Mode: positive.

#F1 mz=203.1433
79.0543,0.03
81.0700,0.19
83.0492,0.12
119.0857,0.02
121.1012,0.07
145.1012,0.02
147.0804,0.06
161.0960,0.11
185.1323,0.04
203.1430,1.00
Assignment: Ion formula C14H19O+; adduct and structure open. (p = 1.00). Retention time: 8.9 min.
Peak formulas, by exact mass: 203.1430 = C14H19O+ (precursor); 185.1323 = C14H17+ (loss of H2O); 161.0960 = C11H13O+ (loss of C3H6); 147.0804 = C10H11O+ (loss of C4H8); 145.1012 = C11H13+ (loss of C3H6O); 121.1012 = C9H13+ (loss of C5H6O); 119.0857 = C9H11+ (loss of C5H8O); 83.0492 = C5H7O+ (loss of C9H12); 81.0700 = C6H9+ (loss of C8H10O); 79.0543 = C6H7+ (loss of C8H12O)

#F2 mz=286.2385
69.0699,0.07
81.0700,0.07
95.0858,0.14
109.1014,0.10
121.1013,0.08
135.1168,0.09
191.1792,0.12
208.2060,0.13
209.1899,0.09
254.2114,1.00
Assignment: Likely formula C16H31NO3 ([M+H]+, ion C16H32NO3+). (p = 0.96). Retention time: 9.0 min.
Peak formulas, by exact mass: 254.2114 = C15H28NO2+ (loss of CH4O); 209.1899 = C14H25O+ (loss of C2H7NO2); 208.2060 = C14H26N+ (loss of C2H6O3); 191.1792 = C14H23+ (loss of C2H9NO3); 135.1168 = C10H15+ (loss of C6H17NO3); 121.1013 = C9H13+ (loss of C7H19NO3); 109.1014 = C8H13+ (loss of C8H19NO3); 95.0858 = C7H11+ (loss of C9H21NO3); 81.0700 = C6H9+; 69.0699 = C5H9+

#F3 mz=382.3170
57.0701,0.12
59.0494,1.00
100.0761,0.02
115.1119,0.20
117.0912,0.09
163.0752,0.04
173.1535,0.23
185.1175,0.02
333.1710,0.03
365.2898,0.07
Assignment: Likely formula C19H40O6 ([M+NH4]+, ion C19H44NO6+). (p = 0.98). Retention time: 8.8 min.
Peak formulas, by exact mass: 365.2898 = C19H41O6+ (loss of NH3); 173.1535 = C10H21O2+; 117.0912 = C6H13O2+; 115.1119 = C7H15O+; 59.0494 = C3H7O+; 57.0701 = C4H9+
Candidates for C19H40O6 [M+NH4]+, with the chance of each: 5,8,11,14-tetramethyl-4,7,10,13,16-pentaoxaicosan-2-ol, CCCCOCC(C)OCC(C)OCC(C)OCC(C)OCC(C)O: 21%; CCCCOC(C)COC(C)COC(C)COC(C)COC(C)CO: 10%; CC(C)COC(C)COC(C)COC(C)COC(C)COC(C)CO: 6%; something else: 63%

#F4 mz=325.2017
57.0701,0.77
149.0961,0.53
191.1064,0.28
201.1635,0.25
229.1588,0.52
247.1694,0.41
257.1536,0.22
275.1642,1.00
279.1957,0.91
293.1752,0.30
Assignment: Ion formula C18H29O5+; adduct and structure open. (p = 1.00). Retention time: 9.0 min.
Peak formulas, by exact mass: 293.1752 = C17H25O4+ (loss of CH4O); 279.1957 = C17H27O3+ (loss of CH2O2); 275.1642 = C17H23O3+ (loss of CH6O2); 257.1536 = C17H21O2+ (loss of CH8O3); 247.1694 = C16H23O2+ (loss of C2H6O3); 229.1588 = C16H21O+ (loss of C2H8O4); 201.1635 = C15H21+ (loss of C3H8O5); 191.1064 = C12H15O2+ (loss of C6H14O3); 149.0961 = C10H13O+ (loss of C8H16O4); 57.0701 = C4H9+

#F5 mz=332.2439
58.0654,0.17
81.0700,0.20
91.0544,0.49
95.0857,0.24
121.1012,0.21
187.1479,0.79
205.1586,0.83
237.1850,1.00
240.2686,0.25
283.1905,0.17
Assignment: Ion formula C17H34NO5+; adduct and structure open. (p = 1.00). Retention time: 9.1 min.
Peak formulas, by exact mass: 283.1905 = C16H27O4+ (loss of CH7NO); 237.1850 = C15H25O2+ (loss of C2H9NO3); 205.1586 = C14H21O+ (loss of C3H13NO4); 187.1479 = C14H19+ (loss of C3H15NO5); 121.1012 = C9H13+; 95.0857 = C7H11+; 91.0544 = C7H7+; 81.0700 = C6H9+

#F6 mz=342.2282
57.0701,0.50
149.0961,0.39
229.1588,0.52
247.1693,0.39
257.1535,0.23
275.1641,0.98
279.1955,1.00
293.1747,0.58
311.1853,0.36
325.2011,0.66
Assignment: Likely formula C18H28O5 ([M+NH4]+, ion C18H32NO5+). (p = 0.99). Retention time: 9.0 min.
Peak formulas, by exact mass: 325.2011 = C18H29O5+ (loss of NH3); 311.1853 = C17H27O5+ (loss of CH5N); 293.1747 = C17H25O4+ (loss of CH7NO); 279.1955 = C17H27O3+ (loss of CH5NO2); 275.1641 = C17H23O3+ (loss of CH9NO2); 257.1535 = C17H21O2+ (loss of CH11NO3); 247.1693 = C16H23O2+ (loss of C2H9NO3); 229.1588 = C16H21O+ (loss of C2H11NO4); 149.0961 = C10H13O+ (loss of C8H19NO4); 57.0701 = C4H9+

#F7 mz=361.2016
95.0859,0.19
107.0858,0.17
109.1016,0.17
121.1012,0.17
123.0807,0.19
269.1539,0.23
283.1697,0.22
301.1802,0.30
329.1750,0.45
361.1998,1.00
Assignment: Ion formula C21H29O5+; adduct and structure open. (p = 1.00). Retention time: 8.9 min.
Peak formulas, by exact mass: 361.1998 = C21H29O5+ (precursor); 329.1750 = C20H25O4+ (loss of CH4O); 301.1802 = C19H25O3+ (loss of C2H4O2); 283.1697 = C19H23O2+ (loss of C2H6O3); 269.1539 = C18H21O2+ (loss of C3H8O3); 121.1012 = C9H13+; 109.1016 = C8H13+; 107.0858 = C8H11+; 95.0859 = C7H11+

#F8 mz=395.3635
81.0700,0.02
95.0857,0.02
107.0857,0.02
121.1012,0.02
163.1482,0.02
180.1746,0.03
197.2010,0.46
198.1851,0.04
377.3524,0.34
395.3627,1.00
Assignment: Best ion formula, uncertain: C24H47N2O2+. (p = 0.78). Retention time: 9.0 min.
Peak formulas, by exact mass: 395.3627 = C24H47N2O2+ (precursor); 377.3524 = C24H45N2O+ (loss of H2O); 198.1851 = C12H24NO+ (loss of C12H23NO); 197.2010 = C12H25N2+ (loss of C12H22O2); 180.1746 = C12H22N+; 121.1012 = C9H13+; 107.0857 = C8H11+; 95.0857 = C7H11+; 81.0700 = C6H9+

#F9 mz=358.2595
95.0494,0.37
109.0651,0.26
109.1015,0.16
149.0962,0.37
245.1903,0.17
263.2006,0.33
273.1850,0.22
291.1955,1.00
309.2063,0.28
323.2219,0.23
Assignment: Ion formula C19H36NO5+; adduct and structure open. (p = 1.00). Retention time: 8.8 min.
Peak formulas, by exact mass: 323.2219 = C19H31O4+ (loss of H2O + NH3); 309.2063 = C18H29O4+ (loss of CH7NO); 291.1955 = C18H27O3+ (loss of CH9NO2); 273.1850 = C18H25O2+ (loss of CH11NO3); 263.2006 = C17H27O2+ (loss of C2H9NO3); 245.1903 = C17H25O+ (loss of C2H11NO4); 149.0962 = C10H13O+; 109.1015 = C8H13+; 109.0651 = C7H9O+; 95.0494 = C6H7O+

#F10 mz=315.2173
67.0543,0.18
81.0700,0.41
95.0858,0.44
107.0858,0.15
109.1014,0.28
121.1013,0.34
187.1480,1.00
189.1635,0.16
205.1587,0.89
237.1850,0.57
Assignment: Likely formula C17H30O5 ([M+H]+, ion C17H31O5+). (p = 0.99). Retention time: 9.0 min.
Peak formulas, by exact mass: 237.1850 = C15H25O2+ (loss of C2H6O3); 205.1587 = C14H21O+ (loss of C3H10O4); 189.1635 = C14H21+ (loss of C3H10O5); 187.1480 = C14H19+ (loss of C3H12O5); 121.1013 = C9H13+ (loss of C8H18O5); 109.1014 = C8H13+; 107.0858 = C8H11+; 95.0858 = C7H11+; 81.0700 = C6H9+; 67.0543 = C5H7+

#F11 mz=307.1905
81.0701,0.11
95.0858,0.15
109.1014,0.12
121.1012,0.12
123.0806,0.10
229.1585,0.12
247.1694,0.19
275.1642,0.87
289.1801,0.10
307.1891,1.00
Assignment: Ion formula C18H27O4+; adduct and structure open. (p = 0.98). Retention time: 8.8 min.
Peak formulas, by exact mass: 307.1891 = C18H27O4+ (precursor); 289.1801 = C18H25O3+ (loss of H2O); 275.1642 = C17H23O3+ (loss of CH4O); 247.1694 = C16H23O2+ (loss of C2H4O2); 229.1585 = C16H21O+ (loss of C2H6O3); 121.1012 = C9H13+ (loss of C9H14O4); 109.1014 = C8H13+ (loss of C10H14O4); 95.0858 = C7H11+; 81.0701 = C6H9+

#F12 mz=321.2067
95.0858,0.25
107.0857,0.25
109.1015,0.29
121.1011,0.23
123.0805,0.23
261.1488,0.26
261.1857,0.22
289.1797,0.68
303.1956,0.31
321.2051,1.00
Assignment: Ion formula C19H29O4+; adduct and structure open. Possibly formed in the source. (p = 1.00). Retention time: 9.0 min.
Peak formulas, by exact mass: 321.2051 = C19H29O4+ (precursor); 303.1956 = C19H27O3+ (loss of H2O); 289.1797 = C18H25O3+ (loss of CH4O); 261.1857 = C17H25O2+ (loss of C2H4O2); 261.1488 = C16H21O3+ (loss of C3H8O); 121.1011 = C9H13+; 109.1015 = C8H13+; 107.0857 = C8H11+; 95.0858 = C7H11+

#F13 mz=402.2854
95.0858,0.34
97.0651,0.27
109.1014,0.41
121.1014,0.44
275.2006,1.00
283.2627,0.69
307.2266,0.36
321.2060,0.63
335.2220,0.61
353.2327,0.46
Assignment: Likely formula C21H36O6 ([M+NH4]+, ion C21H40NO6+). (p = 0.97). Retention time: 9.1 min.
Peak formulas, by exact mass: 353.2327 = C20H33O5+ (loss of CH7NO); 335.2220 = C20H31O4+ (loss of CH9NO2); 321.2060 = C19H29O4+ (loss of C2H11NO2); 307.2266 = C19H31O3+ (loss of C2H9NO3); 283.2627 = C18H35O2+ (loss of C3H5NO4); 275.2006 = C18H27O2+ (loss of C3H13NO4); 121.1014 = C9H13+; 109.1014 = C8H13+; 97.0651 = C6H9O+; 95.0858 = C7H11+

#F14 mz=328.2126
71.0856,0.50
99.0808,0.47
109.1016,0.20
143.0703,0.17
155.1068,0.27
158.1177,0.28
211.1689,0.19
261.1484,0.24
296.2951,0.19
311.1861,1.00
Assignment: Ion formula C17H30NO5+; adduct and structure open. (p = 0.98). Retention time: 8.8 min.
Peak formulas, by exact mass: 311.1861 = C17H27O5+ (loss of NH3); 261.1484 = C16H21O3+ (loss of CH9NO2); 211.1689 = C13H23O2+ (loss of C4H7NO3); 158.1177 = C8H16NO2+ (loss of C9H14O3); 155.1068 = C9H15O2+ (loss of C8H15NO3); 143.0703 = C7H11O3+ (loss of C10H19NO2); 109.1016 = C8H13+; 99.0808 = C6H11O+; 71.0856 = C5H11+

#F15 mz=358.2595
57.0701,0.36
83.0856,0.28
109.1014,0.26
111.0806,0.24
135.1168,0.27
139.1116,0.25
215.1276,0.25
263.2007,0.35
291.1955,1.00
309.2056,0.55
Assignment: Ion formula C19H36NO5+; adduct and structure open. (p = 0.96). Retention time: 9.2 min.
Peak formulas, by exact mass: 309.2056 = C18H29O4+ (loss of CH7NO); 291.1955 = C18H27O3+ (loss of CH9NO2); 263.2007 = C17H27O2+ (loss of C2H9NO3); 215.1276 = C11H19O4+ (loss of C8H17NO); 139.1116 = C9H15O+; 135.1168 = C10H15+; 111.0806 = C7H11O+; 109.1014 = C8H13+; 83.0856 = C6H11+; 57.0701 = C4H9+

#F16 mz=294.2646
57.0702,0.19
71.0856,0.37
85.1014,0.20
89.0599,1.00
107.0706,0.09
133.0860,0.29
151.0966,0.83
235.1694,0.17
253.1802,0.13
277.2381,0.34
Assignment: Likely formula C15H32O4 ([M+NH4]+, ion C15H36NO4+). (p = 0.95). Retention time: 9.1 min.
Peak formulas, by exact mass: 277.2381 = C15H33O4+ (loss of NH3); 151.0966 = C6H15O4+ (loss of C9H21N); 107.0706 = C4H11O3+ (loss of C11H25NO); 85.1014 = C6H13+; 71.0856 = C5H11+; 57.0702 = C4H9+
Candidates for C15H32O4 [M+NH4]+, with the chance of each: 2-[2-(2-nonoxyethoxy)ethoxy]ethanol, CCCCCCCCCOCCOCCOCCO: 49%; 2-[2-[2-(7-methyloctoxy)ethoxy]ethoxy]ethanol, CC(C)CCCCCCOCCOCCOCCO: 4%; 2-[2-[2-(6-methyloctoxy)ethoxy]ethoxy]ethanol, CCC(C)CCCCCOCCOCCOCCO: 4%; something else: 43%

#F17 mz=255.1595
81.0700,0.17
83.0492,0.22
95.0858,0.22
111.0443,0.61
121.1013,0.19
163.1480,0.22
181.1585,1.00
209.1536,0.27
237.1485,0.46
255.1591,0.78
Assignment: Ion formula C14H23O4+; adduct and structure open. (p = 1.00). Retention time: 9.1 min.
Peak formulas, by exact mass: 255.1591 = C14H23O4+ (precursor); 237.1485 = C14H21O3+ (loss of H2O); 209.1536 = C13H21O2+ (loss of CH2O2); 181.1585 = C12H21O+ (loss of C2H2O3); 163.1480 = C12H19+ (loss of C2H4O4); 121.1013 = C9H13+ (loss of C5H10O4); 111.0443 = C6H7O2+ (loss of C8H16O2); 95.0858 = C7H11+ (loss of C7H12O4); 83.0492 = C5H7O+ (loss of C9H16O3); 81.0700 = C6H9+ (loss of C8H14O4)

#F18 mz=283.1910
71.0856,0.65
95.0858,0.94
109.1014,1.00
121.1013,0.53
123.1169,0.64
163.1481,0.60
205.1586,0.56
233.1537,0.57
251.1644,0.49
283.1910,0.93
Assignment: Ion formula C16H27O4+; adduct and structure open. (p = 1.00). Retention time: 9.2 min.
Peak formulas, by exact mass: 283.1910 = C16H27O4+ (precursor); 251.1644 = C15H23O3+ (loss of CH4O); 233.1537 = C15H21O2+ (loss of CH6O2); 205.1586 = C14H21O+ (loss of C2H6O3); 163.1481 = C12H19+ (loss of C4H8O4); 123.1169 = C9H15+ (loss of C7H12O4); 121.1013 = C9H13+ (loss of C7H14O4); 109.1014 = C8H13+ (loss of C8H14O4); 95.0858 = C7H11+ (loss of C9H16O4); 71.0856 = C5H11+

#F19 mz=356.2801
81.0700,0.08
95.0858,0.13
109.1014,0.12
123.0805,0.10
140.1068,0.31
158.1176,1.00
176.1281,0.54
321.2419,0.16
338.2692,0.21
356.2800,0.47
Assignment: Ion formula C20H38NO4+; adduct and structure open. (p = 1.00). Retention time: 9.0 min.
Peak formulas, by exact mass: 356.2800 = C20H38NO4+ (precursor); 338.2692 = C20H36NO3+ (loss of H2O); 321.2419 = C20H33O3+ (loss of H2O + NH3); 176.1281 = C8H18NO3+ (loss of C12H20O); 158.1176 = C8H16NO2+ (loss of C12H22O2); 140.1068 = C8H14NO+; 109.1014 = C8H13+; 95.0858 = C7H11+; 81.0700 = C6H9+

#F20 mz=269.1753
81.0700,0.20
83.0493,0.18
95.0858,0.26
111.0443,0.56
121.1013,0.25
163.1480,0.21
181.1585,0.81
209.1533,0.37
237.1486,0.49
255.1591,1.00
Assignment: Ion formula C15H25O4+; adduct and structure open. (p = 1.00). Retention time: 9.1 min.
Peak formulas, by exact mass: 255.1591 = C14H23O4+ (loss of CH2); 237.1486 = C14H21O3+ (loss of CH4O); 209.1533 = C13H21O2+ (loss of C2H4O2); 181.1585 = C12H21O+ (loss of C3H4O3); 163.1480 = C12H19+ (loss of C3H6O4); 121.1013 = C9H13+ (loss of C6H12O4); 111.0443 = C6H7O2+ (loss of C9H18O2); 95.0858 = C7H11+ (loss of C8H14O4); 83.0493 = C5H7O+ (loss of C10H18O3); 81.0700 = C6H9+ (loss of C9H16O4)

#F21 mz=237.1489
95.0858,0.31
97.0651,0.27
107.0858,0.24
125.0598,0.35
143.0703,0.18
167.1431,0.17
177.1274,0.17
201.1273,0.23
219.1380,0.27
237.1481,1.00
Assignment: Ion formula C14H21O3+; adduct and structure open. Possibly formed in the source. (p = 1.00). Retention time: 8.8 min.
Peak formulas, by exact mass: 237.1481 = C14H21O3+ (precursor); 219.1380 = C14H19O2+ (loss of H2O); 201.1273 = C14H17O+ (loss of 2 H2O); 177.1274 = C12H17O+ (loss of C2H4O2); 167.1431 = C11H19O+ (loss of C3H2O2); 143.0703 = C7H11O3+ (loss of C7H10); 125.0598 = C7H9O2+ (loss of C7H12O); 107.0858 = C8H11+ (loss of C6H10O3); 97.0651 = C6H9O+ (loss of C8H12O2); 95.0858 = C7H11+ (loss of C7H10O3)

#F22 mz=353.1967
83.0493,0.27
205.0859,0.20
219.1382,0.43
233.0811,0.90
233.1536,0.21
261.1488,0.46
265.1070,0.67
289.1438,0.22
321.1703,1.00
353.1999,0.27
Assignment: Likely formula C19H28O6 ([M+H]+, ion C19H29O6+). (p = 0.93). Retention time: 8.9 min.
Peak formulas, by exact mass: 353.1999 = C19H29O6+ (precursor); 321.1703 = C18H25O5+ (loss of CH4O); 289.1438 = C17H21O4+ (loss of C2H8O2); 265.1070 = C14H17O5+ (loss of C5H12O); 261.1488 = C16H21O3+ (loss of C3H8O3); 233.1536 = C15H21O2+ (loss of C4H8O4); 219.1382 = C14H19O2+ (loss of C5H10O4); 205.0859 = C12H13O3+ (loss of C7H16O3); 83.0493 = C5H7O+

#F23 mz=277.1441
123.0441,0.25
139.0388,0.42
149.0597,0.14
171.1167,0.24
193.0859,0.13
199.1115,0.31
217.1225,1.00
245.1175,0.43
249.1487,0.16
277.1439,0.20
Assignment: Ion formula C16H21O4+; adduct and structure open. (p = 1.00). Retention time: 9.0 min.
Peak formulas, by exact mass: 277.1439 = C16H21O4+ (precursor); 249.1487 = C15H21O3+ (loss of CO); 245.1175 = C15H17O3+ (loss of CH4O); 217.1225 = C14H17O2+ (loss of C2H4O2); 199.1115 = C14H15O+ (loss of C2H6O3); 193.0859 = C11H13O3+ (loss of C5H8O); 171.1167 = C13H15+ (loss of C3H6O4); 149.0597 = C9H9O2+ (loss of C7H12O2); 139.0388 = C7H7O3+ (loss of C9H14O); 123.0441 = C7H7O2+ (loss of C9H14O2)

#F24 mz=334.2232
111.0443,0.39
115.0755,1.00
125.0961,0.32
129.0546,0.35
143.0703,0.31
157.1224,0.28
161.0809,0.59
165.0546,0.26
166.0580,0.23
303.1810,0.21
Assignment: Likely formula C16H28O6 ([M+NH4]+, ion C16H32NO6+). (p = 0.96). Retention time: 8.9 min.
Peak formulas, by exact mass: 303.1810 = C15H27O6+ (loss of CH5N); 165.0546 = C9H9O3+ (loss of C7H23NO3); 161.0809 = C7H13O4+ (loss of C9H19NO2); 157.1224 = C9H17O2+ (loss of C7H15NO4); 143.0703 = C7H11O3+ (loss of C9H21NO3); 129.0546 = C6H9O3+; 125.0961 = C8H13O+; 115.0755 = C6H11O2+; 111.0443 = C6H7O2+

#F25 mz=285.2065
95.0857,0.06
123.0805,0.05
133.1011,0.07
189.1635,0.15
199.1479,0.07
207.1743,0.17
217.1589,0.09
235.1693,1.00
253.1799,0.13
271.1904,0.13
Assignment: Likely formula C16H28O4 ([M+H]+, ion C16H29O4+). (p = 0.88). Retention time: 9.1 min.
Peak formulas, by exact mass: 271.1904 = C15H27O4+ (loss of CH2); 253.1799 = C15H25O3+ (loss of CH4O); 235.1693 = C15H23O2+ (loss of CH6O2); 217.1589 = C15H21O+ (loss of CH8O3); 207.1743 = C14H23O+ (loss of C2H6O3); 199.1479 = C15H19+ (loss of CH10O4); 189.1635 = C14H21+ (loss of C2H8O4); 133.1011 = C10H13+ (loss of C6H16O4); 95.0857 = C7H11+ (loss of C9H18O4)

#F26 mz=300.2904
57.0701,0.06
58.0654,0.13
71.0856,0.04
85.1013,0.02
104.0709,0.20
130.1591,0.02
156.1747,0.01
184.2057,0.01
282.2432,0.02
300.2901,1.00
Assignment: Ion formula C18H38NO2+; adduct and structure open. (p = 1.00). Retention time: 8.8 min.
Peak formulas, by exact mass: 300.2901 = C18H38NO2+ (precursor); 184.2057 = C12H26N+ (loss of C6H12O2); 156.1747 = C10H22N+ (loss of C8H16O2); 130.1591 = C8H20N+ (loss of C10H18O2); 104.0709 = C4H10NO2+ (loss of C14H28); 85.1013 = C6H13+; 71.0856 = C5H11+; 58.0654 = C3H8N+; 57.0701 = C4H9+
Candidates, with the chance of each: laurcetium, CCCCCCCCCCCC[N+](C)(C)CC(=O)OCC as [M]+: 6%; carboxymethyl-dimethyl-tetradecylazanium, CCCCCCCCCCCCCC[N+](C)(C)CC(=O)O as [M+H]+: 4%; something else: 90%

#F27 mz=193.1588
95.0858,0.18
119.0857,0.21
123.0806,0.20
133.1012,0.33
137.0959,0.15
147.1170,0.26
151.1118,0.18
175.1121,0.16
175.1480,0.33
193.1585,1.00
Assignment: Ion formula C13H21O+; adduct and structure open. (p = 1.00). Retention time: 8.8 min.
Peak formulas, by exact mass: 193.1585 = C13H21O+ (precursor); 175.1480 = C13H19+ (loss of H2O); 151.1118 = C10H15O+ (loss of C3H6); 147.1170 = C11H15+ (loss of C2H6O); 137.0959 = C9H13O+ (loss of C4H8); 133.1012 = C10H13+ (loss of C3H8O); 119.0857 = C9H11+ (loss of C4H10O); 95.0858 = C7H11+ (loss of C6H10O)

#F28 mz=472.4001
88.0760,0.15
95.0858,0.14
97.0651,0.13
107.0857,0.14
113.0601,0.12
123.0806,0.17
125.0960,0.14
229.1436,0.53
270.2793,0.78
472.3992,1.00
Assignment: Ion formula C27H54NO5+; adduct and structure open. (p = 0.99). Retention time: 8.9 min.
Peak formulas, by exact mass: 472.3992 = C27H54NO5+ (precursor); 270.2793 = C17H36NO+; 229.1436 = C12H21O4+; 125.0960 = C8H13O+; 113.0601 = C6H9O2+; 107.0857 = C8H11+; 97.0651 = C6H9O+; 95.0858 = C7H11+

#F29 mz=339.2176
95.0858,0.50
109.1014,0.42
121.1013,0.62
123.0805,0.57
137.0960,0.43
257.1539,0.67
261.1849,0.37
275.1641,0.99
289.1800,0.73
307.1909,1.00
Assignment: Ion formula C19H31O5+; adduct and structure open. (p = 1.00). Retention time: 8.9 min.
Peak formulas, by exact mass: 307.1909 = C18H27O4+ (loss of CH4O); 289.1800 = C18H25O3+ (loss of CH6O2); 275.1641 = C17H23O3+ (loss of C2H8O2); 261.1849 = C17H25O2+ (loss of C2H6O3); 257.1539 = C17H21O2+ (loss of C2H10O3); 137.0960 = C9H13O+; 121.1013 = C9H13+; 109.1014 = C8H13+; 95.0858 = C7H11+

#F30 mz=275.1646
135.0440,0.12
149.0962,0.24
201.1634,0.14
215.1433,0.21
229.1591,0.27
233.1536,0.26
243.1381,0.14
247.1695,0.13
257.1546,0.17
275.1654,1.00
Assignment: Ion formula C17H23O3+; adduct and structure open. (p = 1.00). Retention time: 9.0 min.
Peak formulas, by exact mass: 275.1654 = C17H23O3+ (precursor); 257.1546 = C17H21O2+ (loss of H2O); 247.1695 = C16H23O2+ (loss of CO); 243.1381 = C16H19O2+ (loss of CH4O); 233.1536 = C15H21O2+ (loss of C2H2O); 229.1591 = C16H21O+ (loss of CH2O2); 215.1433 = C15H19O+ (loss of C2H4O2); 201.1634 = C15H21+ (loss of C2H2O3); 149.0962 = C10H13O+ (loss of C7H10O2); 135.0440 = C8H7O2+ (loss of C9H16O)

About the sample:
Listed for the study as a whole: environmental samples, Synechococcus
MS platform: Q Exactive
Sample: material: marine DOM extract only; method: positive mode, Q Exactive, MS2 DDA
Dataset: DOM LCMS Interlab Ring Trial - Lab 2
Tags: Interlab DOM LCMS ring trial
